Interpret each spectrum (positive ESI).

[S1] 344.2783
88.041 5
97.098 4
106.050 100 C3H8NO3+
107.059 8
239.234 8
240.226 8
254.220 4
299.252 5
310.311 4
326.269 7 C19H36NO3+ (loss of H2O)
327.252 4 C19H35O4+ (loss of NH3)
328.316 5
342.216 9
344.276 46 precursor
What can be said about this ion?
The ion is C19H38NO4+. Confidence 0.99. It comes off at 5.9 min.

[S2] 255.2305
95.086 14 C7H11+
115.075 14 C6H11O2+
125.094 17
139.111 17 C9H15O+
143.110 14
163.148 16
167.143 18 C11H19O+ (loss of C5H12O)
171.136 22 C10H19O2+ (loss of C6H12)
181.160 25 C12H21O+ (loss of C4H10O)
185.154 12 C11H21O2+ (loss of C5H10)
219.210 53 C16H27+ (loss of 2 H2O)
237.220 100 C16H29O+ (loss of H2O)
238.223 19
255.231 59 precursor
What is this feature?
The ion is C16H31O2+. Confidence 1.00. It comes off at 6.1 min.

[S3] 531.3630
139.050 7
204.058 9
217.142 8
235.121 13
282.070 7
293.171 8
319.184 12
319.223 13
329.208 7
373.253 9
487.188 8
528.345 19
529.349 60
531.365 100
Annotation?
No confident match or formula. It comes off at 6.4 min.

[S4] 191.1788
95.081 6
107.086 11 C8H11+ (loss of C6H12)
121.101 7 C9H13+ (loss of C5H10)
135.118 14 C10H15+ (loss of C4H8)
151.024 3
191.178 100 precursor
Identity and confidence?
The ion is C14H23+. May be an in-source fragment. Confidence 1.00. It comes off at 6.6 min.

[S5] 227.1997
109.101 9 C8H13+
115.076 6 C6H11O2+
129.091 8 C7H13O2+ (loss of C7H14)
135.117 11
139.110 8 C9H15O+ (loss of C5H12O)
149.131 7 C11H17+ (loss of C3H10O2)
153.127 8 C10H17O+ (loss of C4H10O)
157.122 10 C9H17O2+ (loss of C5H10)
171.136 8
191.178 70 C14H23+ (loss of 2 H2O)
192.183 6
209.190 100 C14H25O+ (loss of H2O)
210.192 11
227.199 60 precursor
Best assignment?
The ion is C14H27O2+. Confidence 1.00. It comes off at 6.6 min.

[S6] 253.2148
97.100 15 C7H13+
109.101 8 C8H13+
111.115 11
115.077 8
129.090 7 C7H13O2+
139.148 8 C10H19+
147.118 10
151.148 6 C11H19+
161.130 9
217.195 27 C16H25+ (loss of 2 H2O)
218.197 10
235.205 100 C16H27O+ (loss of H2O)
236.209 16
253.214 31 precursor
Best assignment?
The ion is C16H29O2+. Confidence 0.99. It comes off at 6.8 min.

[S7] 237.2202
95.084 8
97.066 9 C6H9O+
97.101 5 C7H13+
109.102 8
121.100 7 C9H13+
135.117 8 C10H15+
137.131 10 C10H17+
155.145 7
181.150 5
190.163 7
219.209 18 C16H27+ (loss of H2O)
220.209 7
221.121 6
237.221 100 precursor
Annotation?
The ion is C16H29O+. May be an in-source fragment. Confidence 1.00. It comes off at 6.8 min.

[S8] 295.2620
83.086 12 C6H11+
95.084 28
97.103 19
125.099 14
163.146 23
167.142 13 C11H19O+
185.150 17
219.211 45 C16H27+ (loss of C3H8O2)
237.221 100 C16H29O+ (loss of C3H6O)
245.225 12 C18H29+ (loss of CH6O2)
255.230 91 C16H31O2+ (loss of C3H4)
263.237 39 C18H31O+ (loss of CH4O)
264.240 15
295.263 29 precursor
Identity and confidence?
The ion is C19H35O2+. Confidence 1.00. It comes off at 7.1 min.

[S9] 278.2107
151.062 4
166.085 31 C9H12NO2+ from *OC(=O)c1ccc(N(C)C)cc1
167.089 2
278.210 100 precursor
Annotation?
Best structure, with high confidence: 2-Ethylhexyl 4-(dimethylamino)benzoate, CCCCC(CC)COC(=O)c1ccc(N(C)C)cc1 (C17H27NO2, [M+H]+). Confidence 0.96. It comes off at 7.2 min.
Possible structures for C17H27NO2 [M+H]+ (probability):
- 2-Ethylhexyl 4-(dimethylamino)benzoate, CCCCC(CC)COC(=O)c1ccc(N(C)C)cc1, p=96%
- something else, p=4%

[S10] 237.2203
95.086 2 C7H11+
109.102 4
111.082 2
115.111 2 C7H15O+
121.101 5 C9H13+
123.113 2
135.117 7 C10H15+
136.120 2
137.131 3
149.132 2 C11H17+ (loss of C5H12O)
163.145 4
219.209 24 C16H27+ (loss of H2O)
220.214 4
237.221 100 precursor
Annotation?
The ion is C16H29O+. Confidence 1.00. It comes off at 7.2 min.

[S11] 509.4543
115.074 6 C6H11O2+
121.100 9 C9H13+
123.116 5 C9H15+
135.117 5 C10H15+
167.142 6 C11H19O+
219.210 19 C16H27+
237.219 54 C16H29O+
238.222 9
255.232 100 C16H31O2+
256.233 21
257.236 6
269.245 8
427.333 10
507.328 9
Annotation?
The ion is C32H61O4+. Confidence 1.00. It comes off at 7.2 min.

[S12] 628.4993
89.059 3 C4H9O2+
117.093 3
133.086 12 C6H13O3+
177.113 7 C8H17O4+
221.136 3
285.276 3
329.302 4 C20H41O3+
347.254 3
349.269 5
415.252 3 C18H39O10+
567.442 3 C30H63O9+ (loss of C2H7NO)
611.473 21 C32H67O10+ (loss of NH3)
612.473 6
628.498 100 precursor
Identity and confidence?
Ion C32H70NO10+, likely [M+NH4]+ of C32H66O10; structure open. Confidence 0.93. It comes off at 7.3 min.
Possible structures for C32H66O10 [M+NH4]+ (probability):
- CCCCCCCCCCCCCCOCCOCCOCCOCCOCCOCCOCCOCCOCCO, p=47%
- something else, p=53%

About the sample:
Sample origin: Homo sapiens
MS platform: maXis
Preparation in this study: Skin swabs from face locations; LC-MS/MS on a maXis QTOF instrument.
Sample: time: day 14, 4 hours after use; material: facial skin swab; treatment: Colgate facial cleanser
Study: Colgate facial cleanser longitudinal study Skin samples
